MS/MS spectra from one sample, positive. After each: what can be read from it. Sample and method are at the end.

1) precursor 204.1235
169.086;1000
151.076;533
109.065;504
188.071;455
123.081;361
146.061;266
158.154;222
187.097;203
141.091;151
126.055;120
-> Ion C9H18NO4+, likely [M+NH4]+ of C9H14O4; structure open. (p = 0.94). tR 1.4 min.
Peaks: 187.097 = C9H15O4+ loss of NH3 | 169.086 = C9H13O3+ loss of H2O + NH3 | 151.076 = C9H11O2+ loss of 2 H2O + NH3 | 141.091 = C8H13O2+ loss of CH5NO2 | 123.081 = C8H11O+ loss of CH7NO3 | 109.065 = C7H9O+ loss of C2H9NO3

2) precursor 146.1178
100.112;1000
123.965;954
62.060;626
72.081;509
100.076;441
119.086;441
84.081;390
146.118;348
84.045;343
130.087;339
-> Ion formula C7H16NO2+; adduct and structure open. (p = 1.00). tR 1.2 min.
Peaks: 146.118 = precursor | 130.087 = C6H12NO2+ loss of CH4 | 100.112 = C6H14N+ loss of CH2O2 | 100.076 = C5H10NO+ loss of C2H6O | 84.081 = C5H10N+ loss of C2H6O2 | 84.045 = C4H6NO+ loss of C3H10O | 72.081 = C4H10N+ loss of C3H6O2 | 62.060 = C2H8NO+ loss of C5H8O

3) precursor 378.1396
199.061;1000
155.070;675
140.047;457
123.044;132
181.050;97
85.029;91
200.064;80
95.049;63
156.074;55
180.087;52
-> [M+NH4]+ of C15H20O10: Glucosyringic acid, COc1cc(C(=O)O)cc(OC)c1OC1OC(CO)C(O)C(O)C1O, or an isomer much like it. Likely class: Tannins. (p = 0.94). tR 1.0 min.
Possible structures for C15H20O10 [M+NH4]+ (probability): Glucosyringic acid, COc1cc(C(=O)O)cc(OC)c1OC1OC(CO)C(O)C(O)C1O: 40% | Benzoic acid + 1O, 2MeO, O-Hex, COc1cc(C(=O)OC2OC(CO)C(O)C(O)C2O)cc(OC)c1O: 12% | something else: 48%
Peaks: 199.061 = C9H11O5+ loss of C6H13NO5 | 181.050 = C9H9O4+ loss of C6H15NO6 | 180.087 = C6H14NO5+ loss of C9H10O5 | 155.070 = C8H11O3+ | 140.047 = C7H8O3+• | 123.044 = C7H7O2+ | 95.049 = C6H7O+ | 85.029 = C4H5O2+

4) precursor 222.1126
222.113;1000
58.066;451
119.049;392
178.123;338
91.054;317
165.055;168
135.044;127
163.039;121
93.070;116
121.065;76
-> Ion formula C12H16NO3+; adduct and structure open. (p = 1.00). tR 0.9 min.
Peaks: 222.113 = precursor | 178.123 = C11H16NO+ loss of CO2 | 165.055 = C9H9O3+ loss of C3H7N | 163.039 = C9H7O3+ loss of C3H9N | 135.044 = C8H7O2+ loss of C4H9NO | 121.065 = C8H9O+ loss of C4H7NO2 | 119.049 = C8H7O+ loss of C4H9NO2 | 93.070 = C7H9+ loss of C5H7NO3 | 91.054 = C7H7+ loss of C5H9NO3 | 58.066 = C3H8N+ loss of C9H8O3

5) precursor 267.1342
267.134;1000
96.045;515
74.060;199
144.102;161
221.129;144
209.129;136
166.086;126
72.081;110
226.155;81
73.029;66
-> Ion C13H19N2O4+, likely [M+H]+ of C13H18N2O4; structure open. Likely class: Carboxylic acids and derivatives. (p = 0.85). tR 1.1 min.
Peaks: 267.134 = precursor | 221.129 = C12H17N2O2+ loss of CH2O2 | 209.129 = C11H17N2O2+ loss of C2H2O2 | 166.086 = C9H12NO2+ loss of C4H7NO2 | 144.102 = C7H14NO2+ loss of C6H5NO2 | 96.045 = C5H6NO+ loss of C8H13NO3 | 74.060 = C3H8NO+ loss of C10H11NO3 | 73.029 = C3H5O2+ loss of C10H14N2O2 | 72.081 = C4H10N+ loss of C9H9NO4

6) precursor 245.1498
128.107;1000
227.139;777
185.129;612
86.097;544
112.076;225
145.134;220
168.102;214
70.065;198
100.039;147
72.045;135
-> Ion C11H21N2O4+, likely [M+H]+ of C11H20N2O4; structure open. Likely class: Fatty Acyls. (p = 0.95). tR 1.0 min.
Possible structures for C11H20N2O4 [M+H]+ (probability): CC(=O)NCCCCCNC(=O)CCC(=O)O (in silico): 22% | something else: 78%
Peaks: 227.139 = C11H19N2O3+ loss of H2O | 185.129 = C9H17N2O2+ loss of C2H4O2 | 168.102 = C9H14NO2+ loss of C2H7NO2 | 145.134 = C7H17N2O+ loss of C4H4O3 | 128.107 = C7H14NO+ loss of C4H7NO3 | 112.076 = C6H10NO+ loss of C5H11NO3 | 100.039 = C4H6NO2+ loss of C7H15NO2 | 86.097 = C5H12N+ loss of C6H9NO4 | 72.045 = C3H6NO+ loss of C8H15NO3 | 70.065 = C4H8N+ loss of C7H13NO4

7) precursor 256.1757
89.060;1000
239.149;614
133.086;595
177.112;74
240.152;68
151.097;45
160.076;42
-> C10H22O6, seen as [M+NH4]+; assigned to pentaethylene glycol, OCCOCCOCCOCCOCCO. Likely class: Organooxygen compounds. (p = 0.91). tR 1.0 min.
Possible structures for C10H22O6 [M+NH4]+ (probability): pentaethylene glycol, OCCOCCOCCOCCOCCO: 91% | something else: 9%
Peaks: 239.149 = C10H23O6+ loss of NH3 | 177.112 = C8H17O4+ loss of C2H9NO2 | 151.097 = C6H15O4+ loss of C4H11NO2 | 133.086 = C6H13O3+ loss of C4H13NO3 | 89.060 = C4H9O2+ loss of C6H17NO4

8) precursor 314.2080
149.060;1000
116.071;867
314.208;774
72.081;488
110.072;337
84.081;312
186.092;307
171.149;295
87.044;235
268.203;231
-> Ion C15H28N3O4+, likely [M+H]+ of C15H27N3O4; structure open. (p = 0.94). tR 1.2 min.
Possible structures for C15H27N3O4 [M+H]+ (probability): Val-Val-Pro, CC(C)C(N)C(=O)NC(C(=O)N1CCCC1C(=O)O)C(C)C: 28% | something else: 72%
Peaks: 314.208 = precursor | 268.203 = C14H26N3O2+ loss of CH2O2 | 186.092 = C12H12NO+ loss of C3H16N2O3 | 171.149 = C9H19N2O+ loss of C6H9NO3 | 149.060 = C9H9O2+ loss of C6H19N3O2 | 116.071 = C5H10NO2+ loss of C10H18N2O2 | 110.072 = C5H8N3+ | 87.044 = C4H7O2+ | 84.081 = C5H10N+ | 72.081 = C4H10N+

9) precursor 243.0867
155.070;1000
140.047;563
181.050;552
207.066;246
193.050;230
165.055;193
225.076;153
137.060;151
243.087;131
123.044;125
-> Ion C11H15O6+, likely [M+H]+ of C11H14O6; structure open. (p = 0.99). tR 1.4 min.
Possible structures for C11H14O6 [M+H]+ (probability): 2,3-dihydroxy-1-(4-hydroxy-3,5-dimethoxyphenyl)propan-1-one, COc1cc(C(=O)C(O)CO)cc(OC)c1O: 48% | methyl 2-hydroxy-2-(4-hydroxy-3,5-dimethoxyphenyl)acetate, COC(=O)C(O)c1cc(OC)c(O)c(OC)c1: 4% | something else: 48%
Peaks: 243.087 = precursor | 225.076 = C11H13O5+ loss of H2O | 207.066 = C11H11O4+ loss of 2 H2O | 193.050 = C10H9O4+ loss of CH6O2 | 181.050 = C9H9O4+ loss of C2H6O2 | 165.055 = C9H9O3+ loss of C2H6O3 | 155.070 = C8H11O3+ loss of C3H4O3 | 140.047 = C7H8O3+• | 137.060 = C8H9O2+ loss of C3H6O4 | 123.044 = C7H7O2+ loss of C4H8O4

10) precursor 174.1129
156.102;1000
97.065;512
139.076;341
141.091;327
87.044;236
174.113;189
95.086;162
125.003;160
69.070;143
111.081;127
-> Ion formula C8H16NO3+; adduct and structure open. (p = 0.94). tR 1.3 min.
Peaks: 174.113 = precursor | 156.102 = C8H14NO2+ loss of H2O | 139.076 = C8H11O2+ loss of H2O + NH3 | 111.081 = C7H11O+ loss of CH5NO2 | 97.065 = C6H9O+ loss of C2H7NO2 | 95.086 = C7H11+ loss of CH5NO3 | 87.044 = C4H7O2+ loss of C4H9NO | 69.070 = C5H9+ loss of C3H7NO3

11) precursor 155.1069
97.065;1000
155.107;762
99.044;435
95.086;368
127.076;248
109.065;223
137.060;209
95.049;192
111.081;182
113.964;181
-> Ion formula C9H15O2+; adduct and structure open. (p = 1.00). tR 1.4 min.
Peaks: 155.107 = precursor | 127.076 = C7H11O2+ loss of C2H4 | 111.081 = C7H11O+ loss of C2H4O | 109.065 = C7H9O+ loss of C2H6O | 99.044 = C5H7O2+ loss of C4H8 | 97.065 = C6H9O+ loss of C3H6O | 95.086 = C7H11+ loss of C2H4O2 | 95.049 = C6H7O+ loss of C3H8O

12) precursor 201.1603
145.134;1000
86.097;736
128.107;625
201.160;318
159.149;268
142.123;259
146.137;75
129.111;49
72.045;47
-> Level 2: C10H20N2O2 | [M+H]+ | CCC(=O)NCCCCCNC(C)=O. tR 1.4 min.
Peaks: 201.160 = precursor | 159.149 = C8H19N2O+ loss of C2H2O | 145.134 = C7H17N2O+ loss of C3H4O | 142.123 = C8H16NO+ loss of C2H5NO | 128.107 = C7H14NO+ loss of C3H7NO | 86.097 = C5H12N+ loss of C5H9NO2 | 72.045 = C3H6NO+ loss of C7H15NO

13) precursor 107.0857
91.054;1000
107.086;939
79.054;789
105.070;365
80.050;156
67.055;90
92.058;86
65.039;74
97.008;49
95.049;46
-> Ion formula C8H11+; adduct and structure open. (p = 1.00). tR 0.9 min.
Peaks: 107.086 = precursor | 91.054 = C7H7+ loss of CH4 | 79.054 = C6H7+ loss of C2H4 | 67.055 = C5H7+ loss of C3H4 | 65.039 = C5H5+ loss of C3H6

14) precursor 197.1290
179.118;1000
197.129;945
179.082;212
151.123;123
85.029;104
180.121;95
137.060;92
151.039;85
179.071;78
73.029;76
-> Ion formula C10H17N2O2+; adduct and structure open. (p = 0.90). tR 0.9 min.
Peaks: 197.129 = precursor | 179.118 = C10H15N2O+ loss of H2O | 151.123 = C9H15N2+ loss of CH2O2 | 137.060 = C8H9O2+ loss of C2H8N2 | 85.029 = C4H5O2+ loss of C6H12N2 | 73.029 = C3H5O2+ loss of C7H12N2

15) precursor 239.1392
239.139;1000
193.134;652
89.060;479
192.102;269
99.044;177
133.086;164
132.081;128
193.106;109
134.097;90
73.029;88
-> Ion formula C12H19N2O3+; adduct and structure open. (p = 0.98). tR 1.0 min.
Peaks: 239.139 = precursor | 193.134 = C11H17N2O+ loss of CH2O2 | 192.102 = C11H14NO2+ loss of CH5NO | 134.097 = C9H12N+ loss of C3H7NO3 | 132.081 = C9H10N+ loss of C3H9NO3 | 99.044 = C5H7O2+ loss of C7H12N2O | 73.029 = C3H5O2+ loss of C9H14N2O

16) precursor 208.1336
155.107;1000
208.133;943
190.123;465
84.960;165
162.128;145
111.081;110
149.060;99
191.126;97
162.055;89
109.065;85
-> Best ion formula, uncertain: C12H18NO2+. (p = 0.82). tR 1.4 min.
Peaks: 208.133 = precursor | 190.123 = C12H16NO+ loss of H2O | 162.128 = C11H16N+ loss of CH2O2 | 155.107 = C9H15O2+ loss of C3H3N | 149.060 = C9H9O2+ loss of C3H9N | 111.081 = C7H11O+ loss of C5H7NO | 109.065 = C7H9O+ loss of C5H9NO

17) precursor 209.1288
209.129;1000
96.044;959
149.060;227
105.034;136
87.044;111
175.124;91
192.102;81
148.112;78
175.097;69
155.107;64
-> Ion formula C11H17N2O2+; adduct and structure open. (p = 0.93). tR 1.1 min.
Peaks: 209.129 = precursor | 192.102 = C11H14NO2+ loss of NH3 | 155.107 = C9H15O2+ loss of C2H2N2 | 149.060 = C9H9O2+ loss of C2H8N2 | 148.112 = C10H14N+ loss of CH3NO2 | 105.034 = C7H5O+ loss of C4H12N2O | 96.044 = C5H6NO+ loss of C6H11NO | 87.044 = C4H7O2+ loss of C7H10N2

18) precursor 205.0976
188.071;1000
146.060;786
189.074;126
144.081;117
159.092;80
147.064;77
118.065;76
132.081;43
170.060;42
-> Neutral formula C11H12N2O2 ([M+H]+); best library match Tryptophan, SMILES NC(Cc1c[nH]c2ccccc12)C(=O)O. The isomer O=C(O)CNCc1c[nH]c2ccccc12 fits about as well. tR 1.1 min.
Peaks: 188.071 = C11H10NO2+ loss of NH3 | 170.060 = C11H8NO+ loss of H2O + NH3 | 159.092 = C10H11N2+ loss of CH2O2 | 146.060 = C9H8NO+ loss of C2H5NO | 144.081 = C10H10N+ loss of CH3NO2 | 132.081 = C9H10N+ loss of C2H3NO2 | 118.065 = C8H8N+ loss of C3H5NO2

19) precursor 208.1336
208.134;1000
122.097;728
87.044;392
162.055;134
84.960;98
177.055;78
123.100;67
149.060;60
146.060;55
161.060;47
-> Ion formula C12H18NO2+; adduct and structure open. (p = 0.98). tR 0.9 min.
Possible structures for C12H18NO2 [M]+ (probability): 4-(2,4,6-trimethylpyridin-1-ium-1-yl)butanoic acid, Cc1cc(C)[n+](CCCC(=O)O)c(C)c1: 21% | something else: 79%
Peaks: 208.134 = precursor | 149.060 = C9H9O2+ loss of C3H9N | 146.060 = C9H8NO+ loss of C3H10O | 122.097 = C8H12N+ loss of C4H6O2 | 87.044 = C4H7O2+ loss of C8H11N

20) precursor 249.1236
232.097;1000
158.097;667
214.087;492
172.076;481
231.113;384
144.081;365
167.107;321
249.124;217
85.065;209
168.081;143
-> Ion C13H17N2O3+, likely [M+H]+ of C13H16N2O3; structure open. (p = 0.76). tR 1.4 min.
Possible structures for C13H16N2O3 [M+H]+ (probability): 2-amino-3-[2-(2-hydroxyethyl)-1H-indol-3-yl]propanoic acid, NC(Cc1c(CCO)[nH]c2ccccc12)C(=O)O: 19% | NC(CC12OCCC1Nc1ccccc12)C(=O)O: 3% | NC(CC12CCOC1Nc1ccccc12)C(=O)O: 3% | something else: 75%
Peaks: 249.124 = precursor | 232.097 = C13H14NO3+ loss of NH3 | 231.113 = C13H15N2O2+ loss of H2O | 214.087 = C13H12NO2+ loss of H2O + NH3 | 172.076 = C11H10NO+ loss of C2H7NO2 | 168.081 = C12H10N+ loss of CH7NO3 | 167.107 = C10H15O2+ loss of C3H2N2O | 158.097 = C11H12N+ loss of C2H5NO3 | 144.081 = C10H10N+ loss of C3H7NO3 | 85.065 = C5H9O+ loss of C8H8N2O2

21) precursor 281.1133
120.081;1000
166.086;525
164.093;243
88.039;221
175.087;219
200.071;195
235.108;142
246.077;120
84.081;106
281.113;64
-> Formula C13H16N2O5, ion [M+H]+. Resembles Asp-Phe (NC(CC(=O)O)C(O)=NC(Cc1ccccc1)C(=O)O) but not peak for peak; possibly an isomer. tR 1.2 min.
Peaks: 281.113 = precursor | 246.077 = C13H12NO4+ loss of H2O + NH3 | 235.108 = C12H15N2O3+ loss of CH2O2 | 200.071 = C12H10NO2+ loss of CH7NO3 | 175.087 = C10H11N2O+ loss of C3H6O4 | 166.086 = C9H12NO2+ loss of C4H5NO3 | 120.081 = C8H10N+ loss of C5H7NO5 | 88.039 = C3H6NO2+ loss of C10H11NO3

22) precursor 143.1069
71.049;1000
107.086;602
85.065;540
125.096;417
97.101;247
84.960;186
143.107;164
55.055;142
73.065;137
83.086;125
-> Ion formula C8H15O2+; adduct and structure open. (p = 1.00). tR 0.9 min.
Peaks: 143.107 = precursor | 125.096 = C8H13O+ loss of H2O | 107.086 = C8H11+ loss of 2 H2O | 97.101 = C7H13+ loss of CH2O2 | 85.065 = C5H9O+ loss of C3H6O | 83.086 = C6H11+ loss of C2H4O2 | 73.065 = C4H9O+ loss of C4H6O | 71.049 = C4H7O+ loss of C4H8O | 55.055 = C4H7+ loss of C4H8O2

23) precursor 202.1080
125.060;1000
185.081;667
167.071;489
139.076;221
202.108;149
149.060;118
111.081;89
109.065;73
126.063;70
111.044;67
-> Ion C9H16NO4+, likely [M+NH4]+ of C9H12O4; structure open. (p = 0.94). tR 1.1 min.
Possible structures for C9H12O4 [M+NH4]+ (probability): CC1(C2CCC(=O)O2)CCC(=O)O1 (in silico): 4% | Buergerinin G, CC12CC3OC(=O)CC3(CCO1)O2: 4% | 3-(3-acetyl-2-oxooxolan-3-yl)propanal, CC(=O)C1(CCC=O)CCOC1=O: 3% | something else: 89%
Peaks: 202.108 = precursor | 185.081 = C9H13O4+ loss of NH3 | 167.071 = C9H11O3+ loss of H2O + NH3 | 149.060 = C9H9O2+ loss of 2 H2O + NH3 | 139.076 = C8H11O2+ loss of CH5NO2 | 125.060 = C7H9O2+ loss of C2H7NO2 | 111.081 = C7H11O+ loss of C2H5NO3 | 111.044 = C6H7O2+ loss of C3H9NO2 | 109.065 = C7H9O+ loss of C2H7NO3

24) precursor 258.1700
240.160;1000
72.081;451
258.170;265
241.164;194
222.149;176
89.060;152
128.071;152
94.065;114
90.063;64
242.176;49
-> Ion C13H24NO4+, likely [M+H]+ of C13H23NO4; structure open. (p = 0.84). tR 1.0 min.
Peaks: 258.170 = precursor | 240.160 = C13H22NO3+ loss of H2O | 222.149 = C13H20NO2+ loss of 2 H2O | 128.071 = C6H10NO2+ loss of C7H14O2 | 94.065 = C6H8N+ loss of C7H16O4 | 89.060 = C4H9O2+ loss of C9H15NO2 | 72.081 = C4H10N+ loss of C9H14O4

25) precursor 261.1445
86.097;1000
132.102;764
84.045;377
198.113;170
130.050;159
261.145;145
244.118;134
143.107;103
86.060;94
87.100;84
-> Formula C11H20N2O5, ion [M+H]+. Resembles gamma-Glutamylleucine (CC(C)CC(N=C(O)CCC(N)C(=O)O)C(=O)O) but not peak for peak; possibly an isomer. Class: Organic acids and derivatives > Carboxylic acids and derivatives. tR 1.3 min.
Peaks: 261.145 = precursor | 244.118 = C11H18NO5+ loss of NH3 | 198.113 = C10H16NO3+ loss of CH5NO2 | 132.102 = C6H14NO2+ loss of C5H7NO3 | 130.050 = C5H8NO3+ loss of C6H13NO2 | 86.097 = C5H12N+ loss of C6H9NO5 | 86.060 = C4H8NO+ loss of C7H13NO4 | 84.045 = C4H6NO+ loss of C7H15NO4

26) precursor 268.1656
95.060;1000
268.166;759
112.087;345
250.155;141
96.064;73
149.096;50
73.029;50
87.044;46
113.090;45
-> Ion C13H22N3O3+, likely [M+H]+ of C13H21N3O3; structure open. (p = 0.97). tR 1.4 min.
Possible structures for C13H21N3O3 [M+H]+ (probability): O=C(O)CCCCCCC(=O)NCCc1cnc[nH]1 (in silico): 18% | something else: 82%
Peaks: 268.166 = precursor | 250.155 = C13H20N3O2+ loss of H2O | 149.096 = C10H13O+ loss of C3H9N3O2 | 112.087 = C5H10N3+ loss of C8H12O3 | 95.060 = C5H7N2+ loss of C8H15NO3 | 87.044 = C4H7O2+ loss of C9H15N3O | 73.029 = C3H5O2+ loss of C10H17N3O

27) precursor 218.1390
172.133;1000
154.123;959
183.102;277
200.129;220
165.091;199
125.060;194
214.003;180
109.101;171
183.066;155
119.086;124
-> Ion formula C10H20NO4+; adduct and structure open. Likely class: Carboxylic acids and derivatives. (p = 1.00). tR 1.3 min.
Peaks: 200.129 = C10H18NO3+ loss of H2O | 183.102 = C10H15O3+ loss of H2O + NH3 | 172.133 = C9H18NO2+ loss of CH2O2 | 165.091 = C10H13O2+ loss of 2 H2O + NH3 | 154.123 = C9H16NO+ loss of CH2O2 + H2O | 125.060 = C7H9O2+ loss of C3H11NO2 | 119.086 = C9H11+ loss of CH9NO4 | 109.101 = C8H13+ loss of C2H7NO4

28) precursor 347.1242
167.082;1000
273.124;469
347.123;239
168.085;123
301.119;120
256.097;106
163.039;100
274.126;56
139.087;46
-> Ion C17H19N2O6+, likely [M+H]+ of C17H18N2O6; structure open. (p = 0.95). tR 1.2 min.
Peaks: 347.123 = precursor | 301.119 = C16H17N2O4+ loss of CH2O2 | 273.124 = C15H17N2O3+ loss of C2H2O3 | 256.097 = C15H14NO3+ loss of C2H5NO3 | 167.082 = C8H11N2O2+ loss of C9H8O4 | 163.039 = C9H7O3+ loss of C8H12N2O3 | 139.087 = C7H11N2O+

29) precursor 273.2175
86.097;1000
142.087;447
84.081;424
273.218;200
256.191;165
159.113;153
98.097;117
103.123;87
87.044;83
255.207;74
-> Ion C14H29N2O3+, likely [M+H]+ of C14H28N2O3; structure open. (p = 0.87). tR 1.3 min.
Peaks: 273.218 = precursor | 256.191 = C14H26NO3+ loss of NH3 | 255.207 = C14H27N2O2+ loss of H2O | 159.113 = C7H15N2O2+ loss of C7H14O | 142.087 = C7H12NO2+ loss of C7H17NO | 103.123 = C5H15N2+ loss of C9H14O3 | 98.097 = C6H12N+ loss of C8H17NO3 | 87.044 = C4H7O2+ loss of C10H22N2O | 86.097 = C5H12N+ loss of C9H17NO3 | 84.081 = C5H10N+ loss of C9H19NO3

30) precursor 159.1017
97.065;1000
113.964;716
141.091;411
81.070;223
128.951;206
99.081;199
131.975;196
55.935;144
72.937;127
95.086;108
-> Ion C8H15O3+, likely [M+H]+ of C8H14O3; structure open. (p = 0.97). tR 1.2 min.
Peaks: 141.091 = C8H13O2+ loss of H2O | 99.081 = C6H11O+ loss of C2H4O2 | 97.065 = C6H9O+ loss of C2H6O2 | 95.086 = C7H11+ loss of CH2O2 + H2O | 81.070 = C6H9+ loss of C2H6O3

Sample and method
Organism or sample type: Homo sapiens
Instrument: Q Exactive
Study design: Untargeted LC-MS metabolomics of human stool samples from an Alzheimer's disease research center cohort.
Material: stool
Project: U19 Stanford ADRC Samples
